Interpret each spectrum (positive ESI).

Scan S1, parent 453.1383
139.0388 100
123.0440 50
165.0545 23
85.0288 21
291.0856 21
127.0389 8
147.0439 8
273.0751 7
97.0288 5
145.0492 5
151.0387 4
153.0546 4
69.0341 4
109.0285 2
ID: C21H25O11+; most likely C21H24O11 as [M+H]+. No structure assigned. Likely class: Flavonoids. Confidence 0.97. Observed at 1.9 min.
Fragment ions: 291.0856 C15H15O6+ | 273.0751 C15H13O5+ | 165.0545 C9H9O3+ | 147.0439 C9H7O2+ | 145.0492 C6H9O4+ | 139.0388 C7H7O3+ | 127.0389 C6H7O3+ | 123.0440 C7H7O2+ | 97.0288 C5H5O2+ | 85.0288 C4H5O2+
Ranked candidates for C21H24O11 [M+H]+: Catechin 7-O-glucopyranoside, OCC1OC(Oc2cc(O)c3c(c2)OC(c2ccc(O)c(O)c2)C(O)C3)C(O)C(O)C1O: 50% | Catechin-5-O-glucoside, OCC1OC(Oc2cc(O)cc3c2CC(O)C(c2ccc(O)c(O)c2)O3)C(O)C(O)C1O: 17% | Catechin 4'-O-glucopyranoside, OCC1OC(Oc2ccc(C3Oc4cc(O)cc(O)c4CC3O)cc2O)C(O)C(O)C1O: 7% | Catechin 3'-glucoside, OCC1OC(Oc2cc(C3Oc4cc(O)cc(O)c4CC3O)ccc2O)C(O)C(O)C1O: 5% | something else: 21%

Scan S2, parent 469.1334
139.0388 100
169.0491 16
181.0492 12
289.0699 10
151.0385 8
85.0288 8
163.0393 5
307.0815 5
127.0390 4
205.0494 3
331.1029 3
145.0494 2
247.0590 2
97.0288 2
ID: C21H25O12+; most likely C21H24O12 as [M+H]+. No structure assigned. Likely class: Flavonoids. Confidence 0.99. Observed at 2.1 min.
Fragment ions: 307.0815 C15H15O7+ | 289.0699 C15H13O6+ | 181.0492 C9H9O4+ | 169.0491 C8H9O4+ | 163.0393 C9H7O3+ | 151.0385 C8H7O3+ | 139.0388 C7H7O3+ | 127.0390 C6H7O3+ | 85.0288 C4H5O2+

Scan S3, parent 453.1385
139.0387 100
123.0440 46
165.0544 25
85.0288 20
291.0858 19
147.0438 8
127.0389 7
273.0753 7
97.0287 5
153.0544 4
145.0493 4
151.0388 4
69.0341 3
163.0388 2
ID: C21H25O11+; most likely C21H24O11 as [M+H]+. No structure assigned. Likely class: Flavonoids. Confidence 0.98. Observed at 3.2 min.
Fragment ions: 291.0858 C15H15O6+ | 273.0753 C15H13O5+ | 165.0544 C9H9O3+ | 153.0544 C8H9O3+ | 147.0438 C9H7O2+ | 145.0493 C6H9O4+ | 139.0387 C7H7O3+ | 127.0389 C6H7O3+ | 123.0440 C7H7O2+ | 97.0287 C5H5O2+ | 85.0288 C4H5O2+
Ranked candidates for C21H24O11 [M+H]+: Catechin 7-O-glucopyranoside, OCC1OC(Oc2cc(O)c3c(c2)OC(c2ccc(O)c(O)c2)C(O)C3)C(O)C(O)C1O: 50% | Catechin-5-O-glucoside, OCC1OC(Oc2cc(O)cc3c2CC(O)C(c2ccc(O)c(O)c2)O3)C(O)C(O)C1O: 17% | Catechin 4'-O-glucopyranoside, OCC1OC(Oc2ccc(C3Oc4cc(O)cc(O)c4CC3O)cc2O)C(O)C(O)C1O: 7% | Catechin 3'-glucoside, OCC1OC(Oc2cc(C3Oc4cc(O)cc(O)c4CC3O)ccc2O)C(O)C(O)C1O: 5% | something else: 21%

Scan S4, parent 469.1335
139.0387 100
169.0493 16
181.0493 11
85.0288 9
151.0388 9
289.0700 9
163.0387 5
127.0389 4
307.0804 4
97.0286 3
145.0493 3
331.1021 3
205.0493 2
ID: The ion is C21H25O12+. Likely class: Flavonoids. Confidence 1.00. Observed at 3.3 min.
Fragment ions: 289.0700 C15H13O6+ | 181.0493 C9H9O4+ | 169.0493 C8H9O4+ | 163.0387 C9H7O3+ | 151.0388 C8H7O3+ | 139.0387 C7H7O3+ | 127.0389 C6H7O3+ | 85.0288 C4H5O2+

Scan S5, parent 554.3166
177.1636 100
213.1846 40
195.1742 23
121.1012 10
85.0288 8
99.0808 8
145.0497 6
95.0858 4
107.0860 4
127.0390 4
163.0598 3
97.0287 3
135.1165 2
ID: C25H48NO12+; most likely C25H44O12 as [M+NH4]+. No structure assigned. Confidence 0.99. Observed at 3.9 min.
Fragment ions: 213.1846 C13H25O2+ | 195.1742 C13H23O+ | 177.1636 C13H21+ | 145.0497 C6H9O4+ | 121.1012 C9H13+ | 99.0808 C6H11O+ | 85.0288 C4H5O2+

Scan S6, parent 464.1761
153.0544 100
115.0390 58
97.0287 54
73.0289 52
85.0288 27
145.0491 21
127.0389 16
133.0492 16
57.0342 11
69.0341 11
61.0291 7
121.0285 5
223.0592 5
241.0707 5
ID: Putatively Gaultherin (C19H26O12, [M+NH4]+): COC(=O)c1ccccc1OC1OC(COC2OCC(O)C(O)C2O)C(O)C(O)C1O Stereochemistry is not determined. (Organic oxygen compounds > Organooxygen compounds). Observed at 4.0 min.
Fragment ions: 241.0707 C11H13O6+ | 223.0592 C11H11O5+ | 153.0544 C8H9O3+ | 145.0491 C6H9O4+ | 133.0492 C5H9O4+ | 127.0389 C6H7O3+ | 121.0285 C7H5O2+ | 115.0390 C5H7O3+ | 97.0287 C5H5O2+ | 85.0288 C4H5O2+ | 73.0289 C3H5O2+ | 69.0341 C4H5O+ | 61.0291 C2H5O2+ | 57.0342 C3H5O+

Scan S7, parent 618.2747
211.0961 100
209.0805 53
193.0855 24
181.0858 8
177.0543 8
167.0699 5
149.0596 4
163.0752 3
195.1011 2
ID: C28H44NO14+; most likely C28H40O14 as [M+NH4]+. No structure assigned. Likely class: Lignan glycosides. Confidence 1.00. Observed at 4.2 min.
Fragment ions: 211.0961 C11H15O4+ | 209.0805 C11H13O4+ | 193.0855 C11H13O3+ | 181.0858 C10H13O3+ | 177.0543 C10H9O3+ | 167.0699 C9H11O3+
Ranked candidates for C28H40O14 [M+NH4]+: COc1cc(C(OC2OC(CO)C(O)C(O)C2O)C(CO)Oc2c(OC)cc(CCCO)cc2OC)cc(OC)c1O (in silico): 6% | COc1cc(CCCO)cc(OC)c1OC(CO)C(O)c1cc(OC)c(OC2OC(CO)C(O)C(O)C2O)c(OC)c1 (in silico): 4% | COc1cc(C(O)C(COC2OC(CO)C(O)C(O)C2O)Oc2c(OC)cc(CCCO)cc2OC)cc(OC)c1O (in silico): 3% | something else: 87%

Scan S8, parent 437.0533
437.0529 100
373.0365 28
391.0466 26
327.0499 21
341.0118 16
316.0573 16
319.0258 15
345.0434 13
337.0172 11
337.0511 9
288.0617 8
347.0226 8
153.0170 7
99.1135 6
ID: No confident match or formula. Observed at 4.5 min.

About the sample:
Species: Operculicarya decaryi
Instrument: Orbitrap Fusion
Run details: setting: botanical garden, adult live plants; material: stem
Dataset: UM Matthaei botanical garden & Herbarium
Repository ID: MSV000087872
